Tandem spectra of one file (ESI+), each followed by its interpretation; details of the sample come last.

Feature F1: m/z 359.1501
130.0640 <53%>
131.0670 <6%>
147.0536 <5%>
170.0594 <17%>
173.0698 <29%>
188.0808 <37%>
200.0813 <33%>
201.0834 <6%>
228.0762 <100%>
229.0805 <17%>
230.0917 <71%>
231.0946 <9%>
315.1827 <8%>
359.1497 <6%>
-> Ion formula C21H19N4O2+; adduct and structure open. Class: Diazanaphthalenes. Observed at 3.8 min.
Peaks:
- 359.1497 = precursor
- 230.0917 = C12H12N3O2+
- 228.0762 = C12H10N3O2+
- 200.0813 = C11H10N3O+
- 188.0808 = C10H10N3O+
- 173.0698 = C10H9N2O+
- 170.0594 = C11H8NO+
- 147.0536 = C8H7N2O+
- 130.0640 = C9H8N+

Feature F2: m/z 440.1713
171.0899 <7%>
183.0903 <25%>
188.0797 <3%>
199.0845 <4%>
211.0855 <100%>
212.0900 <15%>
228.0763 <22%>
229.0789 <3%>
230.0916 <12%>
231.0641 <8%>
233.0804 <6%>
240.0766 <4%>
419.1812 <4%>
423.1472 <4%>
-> Ion formula C25H22N5O3+; adduct and structure open. Class: Diazanaphthalenes. Observed at 3.6 min.
Peaks:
- 240.0766 = C13H10N3O2+
- 233.0804 = C14H9N4+
- 230.0916 = C12H12N3O2+
- 228.0763 = C12H10N3O2+
- 211.0855 = C13H11N2O+
- 183.0903 = C12H11N2+
- 171.0899 = C11H11N2+

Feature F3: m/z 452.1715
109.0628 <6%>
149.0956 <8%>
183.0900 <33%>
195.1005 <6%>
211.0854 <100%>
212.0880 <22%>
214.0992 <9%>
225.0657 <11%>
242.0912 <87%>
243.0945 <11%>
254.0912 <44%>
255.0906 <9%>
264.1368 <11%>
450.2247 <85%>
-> Ion formula C26H22N5O3+; adduct and structure open. This ion alone may not settle the call. Observed at 3.7 min.
Peaks:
- 264.1368 = C18H18NO+
- 255.0906 = C18H11N2+
- 254.0912 = C14H12N3O2+
- 242.0912 = C13H12N3O2+
- 225.0657 = C13H9N2O2+
- 211.0854 = C13H11N2O+
- 183.0900 = C12H11N2+
- 149.0956 = C10H13O+

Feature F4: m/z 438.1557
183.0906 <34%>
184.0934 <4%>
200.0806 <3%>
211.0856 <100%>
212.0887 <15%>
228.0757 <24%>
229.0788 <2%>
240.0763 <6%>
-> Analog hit: BRD-K35234321-001-01-9 | CC1C(=O)N2c3ccccc3C3(O)CC4C(=O)NC(C)(c5nc6ccccc6c(=O)n54)N1C23 | [M+H-H2O]+ | delta +12.0000 | +C. Ion formula C25H20N5O3+. The link is tentative. Observed at 3.9 min.
Peaks:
- 240.0763 = C13H10N3O2+
- 228.0757 = C12H10N3O2+
- 211.0856 = C13H11N2O+
- 183.0906 = C12H11N2+

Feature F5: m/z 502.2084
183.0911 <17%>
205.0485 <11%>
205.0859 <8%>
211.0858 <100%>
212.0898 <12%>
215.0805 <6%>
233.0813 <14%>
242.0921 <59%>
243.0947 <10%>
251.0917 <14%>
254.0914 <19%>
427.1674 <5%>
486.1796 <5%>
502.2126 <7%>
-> Ion C27H28N5O5+, likely [M+H]+ of C27H27N5O5; structure open. Observed at 3.9 min.
Peaks:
- 254.0914 = C14H12N3O2+
- 242.0921 = C13H12N3O2+
- 215.0805 = C12H11N2O2+
- 211.0858 = C13H11N2O+
- 205.0859 = C12H13O3+
- 183.0911 = C12H11N2+

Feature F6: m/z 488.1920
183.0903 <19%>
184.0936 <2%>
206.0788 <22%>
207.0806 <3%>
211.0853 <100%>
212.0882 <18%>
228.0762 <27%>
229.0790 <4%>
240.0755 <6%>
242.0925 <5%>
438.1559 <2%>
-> Ion formula C26H26N5O5+; adduct and structure open. Observed at 3.9 min.
Peaks:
- 242.0925 = C13H12N3O2+
- 240.0755 = C13H10N3O2+
- 228.0762 = C12H10N3O2+
- 211.0853 = C13H11N2O+
- 183.0903 = C12H11N2+

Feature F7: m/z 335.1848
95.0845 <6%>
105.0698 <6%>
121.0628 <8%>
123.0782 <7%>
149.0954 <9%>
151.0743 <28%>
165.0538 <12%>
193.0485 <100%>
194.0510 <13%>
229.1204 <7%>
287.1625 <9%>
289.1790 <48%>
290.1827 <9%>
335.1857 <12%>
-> Tentative composition C19H27O5+. Observed at 3.6 min.
Peaks:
- 335.1857 = precursor
- 289.1790 = C18H25O3+ (CH2O2 lost)
- 287.1625 = C18H23O3+ (CH4O2 lost)
- 229.1204 = C15H17O2+
- 193.0485 = C10H9O4+
- 165.0538 = C9H9O3+
- 151.0743 = C9H11O2+
- 149.0954 = C10H13O+
- 105.0698 = C8H9+
- 95.0845 = C7H11+

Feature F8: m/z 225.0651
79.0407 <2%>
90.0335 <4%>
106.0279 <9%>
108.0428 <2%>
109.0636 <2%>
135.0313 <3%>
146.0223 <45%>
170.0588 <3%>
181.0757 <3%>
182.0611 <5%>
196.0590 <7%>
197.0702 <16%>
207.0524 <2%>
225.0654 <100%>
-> Ion formula C13H9N2O2+; adduct and structure open. Observed at 3.7 min.
Peaks:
- 225.0654 = precursor
- 197.0702 = C12H9N2O+ (CO lost)
- 181.0757 = C12H9N2+ (CO2 lost)
- 170.0588 = C11H8NO+ (C2HNO lost)
- 106.0279 = C6H4NO+
- 90.0335 = C6H4N+

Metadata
Species: Aspergillus terreus
Acquired on: impact HD
Preparation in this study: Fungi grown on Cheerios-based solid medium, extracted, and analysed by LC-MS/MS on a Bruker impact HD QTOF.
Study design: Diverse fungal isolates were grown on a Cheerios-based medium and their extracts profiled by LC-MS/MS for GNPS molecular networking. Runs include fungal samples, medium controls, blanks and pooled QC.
Material: fungal culture extract
Medium: Cheerios-based medium
Study: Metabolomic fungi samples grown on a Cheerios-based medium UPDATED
